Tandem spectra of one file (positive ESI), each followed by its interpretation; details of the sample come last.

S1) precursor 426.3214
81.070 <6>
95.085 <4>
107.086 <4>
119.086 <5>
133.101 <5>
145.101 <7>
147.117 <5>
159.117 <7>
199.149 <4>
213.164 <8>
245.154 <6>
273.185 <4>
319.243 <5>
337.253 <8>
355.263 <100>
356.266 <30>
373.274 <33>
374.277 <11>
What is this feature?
cholic acid, C24H40O5, [M+NH4]+, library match (level 2). SMILES C(C)(CCC(=O)O)C1CCC2C3C(O)CC4CC(O)CCC4(C)C3CC(O)C12C. Class: Steroids and steroid derivatives. RT = 4.4 min.
Peak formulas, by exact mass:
- 81.070 = C6H9+
- 95.085 = C7H11+
- 107.086 = C8H11+
- 119.086 = C9H11+
- 133.101 = C10H13+
- 145.101 = C11H13+
- 147.117 = C11H15+
- 159.117 = C12H15+
- 199.149 = C15H19+
- 213.164 = C16H21+
- 337.253 = C24H33O+ loss of H11NO4
- 355.263 = C24H35O2+ loss of H9NO3
- 373.274 = C24H37O3+ loss of 2 H2O + NH3

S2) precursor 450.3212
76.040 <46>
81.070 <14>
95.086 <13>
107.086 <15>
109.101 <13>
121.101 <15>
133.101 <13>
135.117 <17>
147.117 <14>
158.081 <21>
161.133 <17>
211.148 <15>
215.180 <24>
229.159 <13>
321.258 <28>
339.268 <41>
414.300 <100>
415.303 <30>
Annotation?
C26H43NO5, seen as [M+H]+. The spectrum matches Glycoursodeoxycholic acid, CC(CCC(=O)NCC(=O)O)C1CCC2C3C(O)CC4CC(O)CCC4(C)C3CCC12C (MSI level 2). The isomer glycodeoxycholic acid (CC(CCC(=O)NCC(=O)O)C1CCC2C3CCC4CC(O)CCC4(C)C3CC(O)C12C) fits about as well. (Lipids and lipid-like molecules / Steroids and steroid derivatives). RT = 4.4 min.
Peak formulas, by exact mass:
- 76.040 = C2H6NO2+
- 81.070 = C6H9+
- 95.086 = C7H11+
- 107.086 = C8H11+
- 109.101 = C8H13+
- 121.101 = C9H13+
- 133.101 = C10H13+
- 135.117 = C10H15+
- 147.117 = C11H15+
- 158.081 = C7H12NO3+
- 161.133 = C12H17+
- 211.148 = C16H19+
- 215.180 = C16H23+
- 229.159 = C16H21O+
- 321.258 = C24H33+
- 339.268 = C24H35O+
- 414.300 = C26H40NO3+ loss of 2 H2O

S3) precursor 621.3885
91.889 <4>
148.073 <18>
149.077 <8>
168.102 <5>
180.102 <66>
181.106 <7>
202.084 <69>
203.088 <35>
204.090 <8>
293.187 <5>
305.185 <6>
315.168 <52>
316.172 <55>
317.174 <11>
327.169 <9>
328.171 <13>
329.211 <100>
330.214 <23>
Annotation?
Unassigned. RT = 4.5 min
